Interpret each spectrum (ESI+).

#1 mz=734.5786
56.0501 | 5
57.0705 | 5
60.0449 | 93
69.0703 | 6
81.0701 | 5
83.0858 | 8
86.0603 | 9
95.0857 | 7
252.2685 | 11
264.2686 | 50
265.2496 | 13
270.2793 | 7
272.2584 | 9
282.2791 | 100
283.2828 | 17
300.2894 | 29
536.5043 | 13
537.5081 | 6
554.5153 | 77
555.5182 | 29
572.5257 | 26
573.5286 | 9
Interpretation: Likely formula C40H79NO10 ([M+H]+, ion C40H80NO10+). (p = 0.99). Eluted at 5.9 min.
Peak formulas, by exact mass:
- 56.0501: C3H6N+
- 57.0705: C4H9+
- 60.0449: C2H6NO+
- 69.0703: C5H9+
- 81.0701: C6H9+
- 83.0858: C6H11+
- 86.0603: C4H8NO+
- 95.0857: C7H11+
- 252.2685: C17H34N+
- 264.2686: C18H34N+
- 270.2793: C17H36NO+
- 272.2584: C16H34NO2+
- 282.2791: C18H36NO+
- 300.2894: C18H38NO2+
- 536.5043: C34H66NO3+ (loss of C6H14O7)
- 554.5153: C34H68NO4+ (loss of C6H12O6)
- 572.5257: C34H70NO5+ (loss of C6H10O5)

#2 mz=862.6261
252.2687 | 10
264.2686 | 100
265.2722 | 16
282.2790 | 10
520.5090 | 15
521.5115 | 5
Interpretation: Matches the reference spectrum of Hex2Cer 18:1;O2/16:0: C46H87NO13, ion [M+H]+. Double-bond positions are not determined. Belongs to dihexosylceramide. Eluted at 6.0 min.
Peak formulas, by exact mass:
- 252.2687: C17H34N+
- 264.2686: C18H34N+
- 282.2790: C18H36NO+
- 520.5090: C34H66NO2+

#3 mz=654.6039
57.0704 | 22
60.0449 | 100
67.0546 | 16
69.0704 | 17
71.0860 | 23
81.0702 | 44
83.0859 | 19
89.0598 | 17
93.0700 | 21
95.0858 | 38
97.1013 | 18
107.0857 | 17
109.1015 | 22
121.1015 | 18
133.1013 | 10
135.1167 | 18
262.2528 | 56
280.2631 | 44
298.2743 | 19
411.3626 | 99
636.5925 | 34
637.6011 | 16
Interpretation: Ion formula C40H80NO5+; adduct and structure open. Class: Sphingolipids. (p = 0.99). Eluted at 6.0 min.
Peak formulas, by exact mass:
- 57.0704: C4H9+
- 60.0449: C2H6NO+
- 67.0546: C5H7+
- 69.0704: C5H9+
- 71.0860: C5H11+
- 81.0702: C6H9+
- 83.0859: C6H11+
- 93.0700: C7H9+
- 95.0858: C7H11+
- 97.1013: C7H13+
- 107.0857: C8H11+
- 109.1015: C8H13+
- 121.1015: C9H13+
- 133.1013: C10H13+
- 135.1167: C10H15+
- 262.2528: C18H32N+
- 280.2631: C18H34NO+
- 298.2743: C18H36NO2+
- 636.5925: C40H78NO4+ (loss of H2O)

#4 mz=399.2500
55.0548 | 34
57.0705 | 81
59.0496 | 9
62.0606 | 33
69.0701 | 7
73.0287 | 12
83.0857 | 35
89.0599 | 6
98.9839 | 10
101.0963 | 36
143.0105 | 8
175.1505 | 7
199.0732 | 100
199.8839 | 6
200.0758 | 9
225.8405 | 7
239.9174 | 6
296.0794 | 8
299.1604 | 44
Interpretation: Ion formula C18H40O7P+; adduct and structure open. Class: Organic phosphoric acids and derivatives. (p = 1.00). Eluted at 6.0 min.
Peak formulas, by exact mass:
- 55.0548: C4H7+
- 57.0705: C4H9+
- 59.0496: C3H7O+
- 69.0701: C5H9+
- 73.0287: C3H5O2+
- 83.0857: C6H11+
- 89.0599: C4H9O2+
- 98.9839: H4O4P+
- 101.0963: C6H13O+
- 143.0105: C2H8O5P+
- 199.0732: C6H16O5P+
- 299.1604: C12H28O6P+ (loss of C6H12O)

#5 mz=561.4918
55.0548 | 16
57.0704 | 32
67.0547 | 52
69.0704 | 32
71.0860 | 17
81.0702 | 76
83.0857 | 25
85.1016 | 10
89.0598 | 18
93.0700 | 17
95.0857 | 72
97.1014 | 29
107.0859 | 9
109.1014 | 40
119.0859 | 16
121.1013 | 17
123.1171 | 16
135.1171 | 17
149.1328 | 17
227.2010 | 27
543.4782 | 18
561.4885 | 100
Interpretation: Ion formula C36H65O4+; adduct and structure open. (p = 1.00). Eluted at 6.1 min.
Peak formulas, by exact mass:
- 55.0548: C4H7+
- 57.0704: C4H9+
- 67.0547: C5H7+
- 69.0704: C5H9+
- 71.0860: C5H11+
- 81.0702: C6H9+
- 83.0857: C6H11+
- 85.1016: C6H13+
- 93.0700: C7H9+
- 95.0857: C7H11+
- 97.1014: C7H13+
- 107.0859: C8H11+
- 109.1014: C8H13+
- 119.0859: C9H11+
- 121.1013: C9H13+
- 123.1171: C9H15+
- 135.1171: C10H15+
- 149.1328: C11H17+
- 227.2010: C14H27O2+
- 543.4782: C36H63O3+ (loss of H2O)
- 561.4885: C36H65O4+ precursor
Structure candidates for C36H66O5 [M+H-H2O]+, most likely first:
- CCCCCCC(O)CC=CCCCCCCCC(=O)OC(=O)CCCCCCCC=CCC(O)CCCCCC, p=0.04
- CCCCCC=CCC(CCCCCCCCC(=O)O)OC(CC=CCCCCC)CCCCCCCCC(=O)O, p=0.04
- CCCCCCC(CC=CCCCCCCCC(=O)O)OC(CC=CCCCCCCCC(=O)O)CCCCCC, p=0.04
- CCCCCCC(O)CC=CCCCCCCCC(=O)OC(CC=CCCCCCCCC(=O)O)CCCCCC, p=0.03
- other, p=0.85

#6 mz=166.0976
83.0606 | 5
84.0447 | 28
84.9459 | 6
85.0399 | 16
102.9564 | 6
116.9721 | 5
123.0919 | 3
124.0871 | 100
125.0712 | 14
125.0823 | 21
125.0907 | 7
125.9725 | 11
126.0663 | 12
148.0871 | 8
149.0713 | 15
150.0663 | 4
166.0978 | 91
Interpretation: Ion formula C8H12N3O+; adduct and structure open. (p = 1.00). Eluted at 6.1 min.
Peak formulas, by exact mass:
- 83.0606: C4H7N2+ (loss of C4H5NO)
- 84.0447: C4H6NO+ (loss of C4H6N2)
- 85.0399: C3H5N2O+ (loss of C5H7N)
- 124.0871: C6H10N3+ (loss of C2H2O)
- 125.0712: C6H9N2O+ (loss of C2H3N)
- 126.0663: C5H8N3O+ (loss of C3H4)
- 148.0871: C8H10N3+ (loss of H2O)
- 149.0713: C8H9N2O+ (loss of NH3)
- 150.0663: C7H8N3O+ (loss of CH4)
- 166.0978: C8H12N3O+ precursor

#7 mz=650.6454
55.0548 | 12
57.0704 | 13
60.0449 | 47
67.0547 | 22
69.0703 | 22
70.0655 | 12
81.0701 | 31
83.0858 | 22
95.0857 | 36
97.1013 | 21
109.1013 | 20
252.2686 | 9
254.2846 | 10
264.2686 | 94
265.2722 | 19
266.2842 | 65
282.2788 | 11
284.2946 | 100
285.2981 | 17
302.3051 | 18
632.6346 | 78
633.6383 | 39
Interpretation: ceramide; Cer 18:1;O2/24:0; C42H83NO3; [M+H]+. Double-bond positions are not determined. Eluted at 6.2 min.
Peak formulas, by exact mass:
- 55.0548: C4H7+
- 57.0704: C4H9+
- 60.0449: C2H6NO+
- 67.0547: C5H7+
- 69.0703: C5H9+
- 70.0655: C4H8N+
- 81.0701: C6H9+
- 83.0858: C6H11+
- 95.0857: C7H11+
- 97.1013: C7H13+
- 109.1013: C8H13+
- 252.2686: C17H34N+
- 254.2846: C17H36N+
- 264.2686: C18H34N+
- 266.2842: C18H36N+
- 282.2788: C18H36NO+
- 284.2946: C18H38NO+
- 302.3051: C18H40NO2+
- 632.6346: C42H82NO2+ (loss of H2O)

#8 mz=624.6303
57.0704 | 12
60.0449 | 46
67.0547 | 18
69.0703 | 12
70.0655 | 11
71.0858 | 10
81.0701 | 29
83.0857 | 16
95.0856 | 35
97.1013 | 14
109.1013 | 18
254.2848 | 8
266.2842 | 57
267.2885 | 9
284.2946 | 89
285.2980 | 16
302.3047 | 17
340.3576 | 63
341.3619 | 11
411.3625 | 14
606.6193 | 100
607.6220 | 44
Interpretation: Tentative: Cer 40:0;O2 (C40H81NO3, [M+H]+). Sum composition; the individual chains are not resolved. Eluted at 6.2 min.
Peak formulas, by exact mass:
- 95.0856: C7H11+
- 97.1013: C7H13+
- 109.1013: C8H13+
- 254.2848: C17H36N+
- 266.2842: C18H36N+
- 284.2946: C18H38NO+
- 302.3047: C18H40NO2+
- 340.3576: C22H46NO+
- 606.6193: C40H80NO2+ (loss of H2O)

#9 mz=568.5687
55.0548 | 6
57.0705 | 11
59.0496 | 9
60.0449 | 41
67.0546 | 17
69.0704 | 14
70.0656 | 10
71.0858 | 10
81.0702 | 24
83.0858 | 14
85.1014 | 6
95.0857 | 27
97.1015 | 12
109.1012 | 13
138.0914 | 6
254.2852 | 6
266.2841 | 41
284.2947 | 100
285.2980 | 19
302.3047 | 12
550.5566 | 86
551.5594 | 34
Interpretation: Level 3: C36H73NO3 | [M+H]+ | Cer 36:0;O2 or isomer. (ceramide). Eluted at 6.2 min.
Peak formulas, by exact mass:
- 95.0857: C7H11+
- 97.1015: C7H13+
- 109.1012: C8H13+
- 254.2852: C17H36N+
- 266.2841: C18H36N+
- 284.2947: C18H38NO+
- 302.3047: C18H40NO2+
- 550.5566: C36H72NO2+ (loss of H2O)

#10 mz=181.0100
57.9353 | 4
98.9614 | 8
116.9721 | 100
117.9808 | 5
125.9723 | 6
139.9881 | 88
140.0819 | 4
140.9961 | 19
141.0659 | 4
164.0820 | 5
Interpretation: Unknown. Eluted at 6.3 min.

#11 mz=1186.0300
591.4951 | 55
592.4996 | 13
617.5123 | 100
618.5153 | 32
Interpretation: No annotation. Eluted at 6.4 min.

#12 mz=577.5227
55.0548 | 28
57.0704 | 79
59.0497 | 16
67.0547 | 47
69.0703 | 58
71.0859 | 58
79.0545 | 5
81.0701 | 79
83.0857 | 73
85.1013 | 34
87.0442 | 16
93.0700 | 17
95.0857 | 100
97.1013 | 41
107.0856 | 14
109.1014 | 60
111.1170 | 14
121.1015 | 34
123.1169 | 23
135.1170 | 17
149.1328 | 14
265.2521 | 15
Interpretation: No confident match or formula. Eluted at 6.4 min.

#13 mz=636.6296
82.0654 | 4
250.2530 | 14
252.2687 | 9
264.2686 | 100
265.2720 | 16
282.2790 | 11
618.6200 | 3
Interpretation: Lipid: Cer 18:1;O2/23:0 (C41H81NO3, [M+H]+). Double-bond positions are not determined. Eluted at 6.4 min.
Peak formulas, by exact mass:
- 250.2530: C17H32N+
- 252.2687: C17H34N+
- 264.2686: C18H34N+
- 282.2790: C18H36NO+

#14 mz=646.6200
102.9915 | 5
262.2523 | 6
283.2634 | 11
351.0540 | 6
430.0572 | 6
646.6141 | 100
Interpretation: Not annotated. Eluted at 6.4 min.

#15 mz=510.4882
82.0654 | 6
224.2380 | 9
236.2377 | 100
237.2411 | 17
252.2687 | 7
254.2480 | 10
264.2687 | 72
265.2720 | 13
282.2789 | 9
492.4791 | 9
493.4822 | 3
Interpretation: [M+H]+ of Cer 32:1;O2, C32H63NO3 (rule-based lipid annotation). Sum composition; the individual chains are not resolved. Eluted at 6.4 min.
Peak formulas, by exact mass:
- 82.0654: C5H8N+
- 224.2380: C15H30N+
- 236.2377: C16H30N+
- 252.2687: C17H34N+
- 254.2480: C16H32NO+
- 264.2687: C18H34N+
- 282.2789: C18H36NO+
- 492.4791: C32H62NO2+ (loss of H2O)

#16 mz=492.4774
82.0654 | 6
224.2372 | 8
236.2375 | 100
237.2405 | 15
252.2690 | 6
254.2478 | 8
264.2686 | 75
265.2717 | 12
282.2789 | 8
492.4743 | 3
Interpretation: Level 3: Cer 32:1;O2 | C32H63NO3 | [M+H-H2O]+. Only the total of carbons and double bonds is known. Eluted at 6.5 min.
Peak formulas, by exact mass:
- 82.0654: C5H8N+
- 224.2372: C15H30N+
- 236.2375: C16H30N+
- 252.2690: C17H34N+
- 254.2478: C16H32NO+
- 264.2686: C18H34N+
- 282.2789: C18H36NO+
- 492.4743: C32H62NO2+ precursor

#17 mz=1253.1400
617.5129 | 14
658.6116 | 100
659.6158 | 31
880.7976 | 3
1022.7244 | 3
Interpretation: No annotation. Eluted at 6.5 min.

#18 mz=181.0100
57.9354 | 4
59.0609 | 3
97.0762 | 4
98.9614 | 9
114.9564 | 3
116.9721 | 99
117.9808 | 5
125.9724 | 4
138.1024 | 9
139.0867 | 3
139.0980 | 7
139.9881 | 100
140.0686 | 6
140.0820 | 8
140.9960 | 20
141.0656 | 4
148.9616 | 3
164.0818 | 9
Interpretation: Unknown. Eluted at 6.5 min.

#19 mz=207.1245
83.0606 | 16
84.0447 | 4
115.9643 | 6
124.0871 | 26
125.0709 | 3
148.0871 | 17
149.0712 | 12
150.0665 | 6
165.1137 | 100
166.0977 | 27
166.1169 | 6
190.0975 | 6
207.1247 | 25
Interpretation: Ion formula C10H15N4O+; adduct and structure open. (p = 0.95). Eluted at 6.5 min.
Peak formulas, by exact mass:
- 83.0606: C4H7N2+ (loss of C6H8N2O)
- 124.0871: C6H10N3+ (loss of C4H5NO)
- 148.0871: C8H10N3+ (loss of C2H5NO)
- 149.0712: C8H9N2O+ (loss of C2H6N2)
- 150.0665: C7H8N3O+ (loss of C3H7N)
- 165.1137: C8H13N4+ (loss of C2H2O)
- 166.0977: C8H12N3O+ (loss of C2H3N)
- 190.0975: C10H12N3O+ (loss of NH3)
- 207.1247: C10H15N4O+ precursor

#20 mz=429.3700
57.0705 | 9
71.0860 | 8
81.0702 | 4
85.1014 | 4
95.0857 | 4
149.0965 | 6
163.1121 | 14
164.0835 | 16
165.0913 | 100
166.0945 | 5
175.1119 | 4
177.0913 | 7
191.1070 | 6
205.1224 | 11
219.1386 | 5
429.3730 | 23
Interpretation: Ion formula C29H49O2+; adduct and structure open. Class: Prenol lipids. (p = 0.98). Eluted at 6.6 min.
Peak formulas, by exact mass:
- 57.0705: C4H9+
- 71.0860: C5H11+
- 85.1014: C6H13+
- 149.0965: C10H13O+
- 163.1121: C11H15O+
- 164.0835: C10H12O2+•
- 165.0913: C10H13O2+
- 175.1119: C12H15O+
- 177.0913: C11H13O2+
- 191.1070: C12H15O2+
- 205.1224: C13H17O2+
- 219.1386: C14H19O2+
- 429.3730: C29H49O2+ precursor
Structure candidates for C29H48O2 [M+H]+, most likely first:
- Cc1c(C)c2c(c(C)c1O)CCC(C)(C=CCC(C)CCCC(C)CCCC(C)C)O2, p=0.26
- other, p=0.74

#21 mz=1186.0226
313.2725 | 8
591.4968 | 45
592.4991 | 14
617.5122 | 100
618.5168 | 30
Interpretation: No confident match or formula. Eluted at 6.6 min.

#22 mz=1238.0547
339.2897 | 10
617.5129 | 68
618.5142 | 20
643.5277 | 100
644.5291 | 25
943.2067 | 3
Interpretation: No annotation. Eluted at 6.7 min.

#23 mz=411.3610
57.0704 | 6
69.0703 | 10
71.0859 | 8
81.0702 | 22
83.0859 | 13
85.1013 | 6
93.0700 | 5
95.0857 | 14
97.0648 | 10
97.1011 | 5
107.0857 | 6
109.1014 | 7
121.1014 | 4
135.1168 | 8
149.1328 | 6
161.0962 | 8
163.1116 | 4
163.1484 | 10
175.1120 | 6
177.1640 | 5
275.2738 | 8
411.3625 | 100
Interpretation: Likely formula C29H46O ([M+H]+, ion C29H47O+). Class: Steroids and steroid derivatives. (p = 0.80). Eluted at 6.7 min.
Peak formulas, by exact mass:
- 57.0704: C4H9+
- 69.0703: C5H9+
- 71.0859: C5H11+
- 81.0702: C6H9+
- 83.0859: C6H11+
- 85.1013: C6H13+
- 93.0700: C7H9+
- 95.0857: C7H11+
- 97.0648: C6H9O+
- 97.1011: C7H13+
- 107.0857: C8H11+
- 109.1014: C8H13+
- 121.1014: C9H13+
- 135.1168: C10H15+
- 149.1328: C11H17+
- 161.0962: C11H13O+
- 163.1116: C11H15O+
- 163.1484: C12H19+
- 175.1120: C12H15O+
- 177.1640: C13H21+
- 275.2738: C20H35+ (loss of C9H12O)
- 411.3625: C29H47O+ precursor
Structure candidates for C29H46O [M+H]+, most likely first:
- Stigmasta-4,6-dien-3-one, CCC(CCC(C)C1CCC2C3C=CC4=CC(=O)CCC4(C)C3CCC12C)C(C)C, p=0.40
- Stigmasta-3,5-dien-7-one, CCC(CCC(C)C1CCC2C3C(=O)C=C4C=CCCC4(C)C3CCC12C)C(C)C, p=0.06
- CCC(CCC(C)C1CCC2C3CC(=O)C4=CC=CCC4(C)C3CCC12C)C(C)C, p=0.04
- other, p=0.50

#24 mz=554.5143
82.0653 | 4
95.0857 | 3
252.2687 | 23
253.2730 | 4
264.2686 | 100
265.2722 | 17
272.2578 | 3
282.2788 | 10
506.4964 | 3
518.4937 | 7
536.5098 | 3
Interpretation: Likely formula C34H67NO4 ([M+H]+, ion C34H68NO4+). (p = 0.98). Eluted at 6.7 min.
Peak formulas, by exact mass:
- 252.2687: C17H34N+
- 264.2686: C18H34N+
- 282.2788: C18H36NO+
- 518.4937: C34H64NO2+ (loss of 2 H2O)

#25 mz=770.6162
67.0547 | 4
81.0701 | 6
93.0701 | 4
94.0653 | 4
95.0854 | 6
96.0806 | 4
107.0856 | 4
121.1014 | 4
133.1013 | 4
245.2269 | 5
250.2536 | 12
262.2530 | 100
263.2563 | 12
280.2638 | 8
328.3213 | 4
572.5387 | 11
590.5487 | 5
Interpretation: Likely formula C44H83NO9 ([M+H]+, ion C44H84NO9+). Class: Sphingolipids. (p = 0.99). Eluted at 6.7 min.
Peak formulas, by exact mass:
- 67.0547: C5H7+
- 81.0701: C6H9+
- 95.0854: C7H11+
- 121.1014: C9H13+
- 245.2269: C18H29+
- 250.2536: C17H32N+
- 262.2530: C18H32N+
- 280.2638: C18H34NO+
- 328.3213: C20H42NO2+
- 590.5487: C38H72NO3+ (loss of C6H12O6)

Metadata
Organism: Homo sapiens
Instrument: Q Exactive
This injection: extract: ethanol-water (9:1); time: day 5; method: C18 reverse phase, positive ESI, Q Exactive; material: feces
Keywords: SEED, untargeted metabolomics, fecal
Repository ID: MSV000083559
